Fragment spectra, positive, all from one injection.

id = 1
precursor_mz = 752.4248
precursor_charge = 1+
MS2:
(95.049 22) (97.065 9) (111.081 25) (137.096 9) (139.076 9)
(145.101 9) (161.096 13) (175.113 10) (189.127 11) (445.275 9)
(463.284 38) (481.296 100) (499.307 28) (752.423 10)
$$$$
Ion C39H62NO13+, likely [M+NH4]+ of C39H58O13; structure open. Likely class: Steroids and steroid derivatives. Confidence 0.91. RT 3.7 min.
Peak formulas, by exact mass: 95.049: C6H7O+ | 97.065: C6H9O+ | 111.081: C7H11O+ | 137.096: C9H13O+ | 139.076: C8H11O2+ | 145.101: C11H13+ | 161.096: C11H13O+ | 189.127: C13H17O+ | 481.296: C30H41O5+ | 499.307: C30H43O6+ | 752.423: C39H62NO13+ (precursor)

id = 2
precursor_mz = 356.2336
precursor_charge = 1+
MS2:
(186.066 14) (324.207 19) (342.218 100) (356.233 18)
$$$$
Ion C21H30N3O2+, likely [M+H]+ of C21H29N3O2; structure open. Confidence 0.89. RT 4.8 min.
Peak formulas, by exact mass: 186.066: C10H8N3O+ | 324.207: C20H26N3O+ | 342.218: C20H28N3O2+ | 356.233: C21H30N3O2+ (precursor)

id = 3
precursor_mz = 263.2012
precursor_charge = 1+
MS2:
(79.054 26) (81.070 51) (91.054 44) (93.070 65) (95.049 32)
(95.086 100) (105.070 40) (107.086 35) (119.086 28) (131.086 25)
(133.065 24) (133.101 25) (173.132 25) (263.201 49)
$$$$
The ion is C17H27O2+. Confidence 1.00. RT 5.3 min.
Peak formulas, by exact mass: 79.054: C6H7+ | 81.070: C6H9+ | 91.054: C7H7+ | 93.070: C7H9+ | 95.049: C6H7O+ | 95.086: C7H11+ | 105.070: C8H9+ | 107.086: C8H11+ | 119.086: C9H11+ | 131.086: C10H11+ | 133.065: C9H9O+ | 133.101: C10H13+ | 173.132: C13H17+ | 263.201: C17H27O2+ (precursor)

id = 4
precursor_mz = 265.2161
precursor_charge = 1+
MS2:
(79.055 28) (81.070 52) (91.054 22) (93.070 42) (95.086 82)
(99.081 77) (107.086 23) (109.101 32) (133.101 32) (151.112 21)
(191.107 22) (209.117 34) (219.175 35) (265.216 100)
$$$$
The ion is C17H29O2+. Confidence 1.00. RT 5.4 min.
Peak formulas, by exact mass: 79.055: C6H7+ | 81.070: C6H9+ | 91.054: C7H7+ | 93.070: C7H9+ | 95.086: C7H11+ | 99.081: C6H11O+ | 107.086: C8H11+ | 109.101: C8H13+ | 133.101: C10H13+ | 151.112: C10H15O+ | 219.175: C15H23O+ | 265.216: C17H29O2+ (precursor)

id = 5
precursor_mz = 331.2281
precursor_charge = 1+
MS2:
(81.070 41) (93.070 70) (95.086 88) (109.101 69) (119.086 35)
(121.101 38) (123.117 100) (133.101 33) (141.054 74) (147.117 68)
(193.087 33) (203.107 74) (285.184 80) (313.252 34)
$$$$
Tentative composition C21H31O3+. Confidence 0.84. RT 5.4 min.
Peak formulas, by exact mass: 81.070: C6H9+ | 93.070: C7H9+ | 95.086: C7H11+ | 109.101: C8H13+ | 119.086: C9H11+ | 121.101: C9H13+ | 123.117: C9H15+ | 133.101: C10H13+ | 141.054: C7H9O3+ | 147.117: C11H15+ | 193.087: C11H13O3+ | 203.107: C13H15O2+ | 285.184: C19H25O2+

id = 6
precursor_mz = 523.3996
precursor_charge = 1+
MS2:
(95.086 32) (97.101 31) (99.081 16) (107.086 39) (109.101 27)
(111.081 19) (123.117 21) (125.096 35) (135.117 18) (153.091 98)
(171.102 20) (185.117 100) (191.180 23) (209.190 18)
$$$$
Tentative composition C31H55O6+. This ion alone may not settle the call. Confidence 0.58. RT 5.8 min.
Peak formulas, by exact mass: 95.086: C7H11+ | 97.101: C7H13+ | 99.081: C6H11O+ | 107.086: C8H11+ | 109.101: C8H13+ | 111.081: C7H11O+ | 123.117: C9H15+ | 125.096: C8H13O+ | 135.117: C10H15+ | 153.091: C9H13O2+ | 171.102: C9H15O3+ | 185.117: C10H17O3+ | 191.180: C14H23+ | 209.190: C14H25O+

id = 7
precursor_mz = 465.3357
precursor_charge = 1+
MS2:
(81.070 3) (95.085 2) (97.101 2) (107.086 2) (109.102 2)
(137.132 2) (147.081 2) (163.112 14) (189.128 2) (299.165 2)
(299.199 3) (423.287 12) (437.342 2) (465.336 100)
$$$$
The ion is C31H45O3+. Likely class: Prenol lipids. Confidence 0.98. RT 6.2 min.
Peak formulas, by exact mass: 81.070: C6H9+ | 95.085: C7H11+ | 97.101: C7H13+ | 107.086: C8H11+ | 109.102: C8H13+ | 137.132: C10H17+ | 147.081: C10H11O+ | 163.112: C11H15O+ | 189.128: C13H17O+ | 299.165: C19H23O3+ | 299.199: C20H27O2+ | 437.342: C30H45O2+ | 465.336: C31H45O3+ (precursor)

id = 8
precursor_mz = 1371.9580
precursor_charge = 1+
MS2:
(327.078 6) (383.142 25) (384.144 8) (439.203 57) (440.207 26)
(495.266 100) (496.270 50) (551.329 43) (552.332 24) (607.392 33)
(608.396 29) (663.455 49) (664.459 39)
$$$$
No annotation. RT 7.6 min.

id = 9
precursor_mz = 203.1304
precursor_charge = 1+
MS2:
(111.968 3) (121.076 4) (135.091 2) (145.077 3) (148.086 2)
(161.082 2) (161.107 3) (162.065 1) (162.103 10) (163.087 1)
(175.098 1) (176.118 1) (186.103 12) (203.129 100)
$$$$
Tentative composition C11H15N4+. Confidence 0.84. RT 7.7 min.
Peak formulas, by exact mass: 121.076: C7H9N2+ | 135.091: C8H11N2+ | 145.077: C9H9N2+ | 148.086: C8H10N3+ | 161.082: C8H9N4+ | 161.107: C10H13N2+ | 162.103: C9H12N3+ | 175.098: C9H11N4+ | 176.118: C10H14N3+ | 186.103: C11H12N3+ | 203.129: C11H15N4+ (precursor)

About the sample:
Organism: Cucumis melo
Instrument: Q Exactive
This injection: treatment: Pseudomonas 3610; material: root
Title: bacterized plants
Keywords: Bacterized plants
Repository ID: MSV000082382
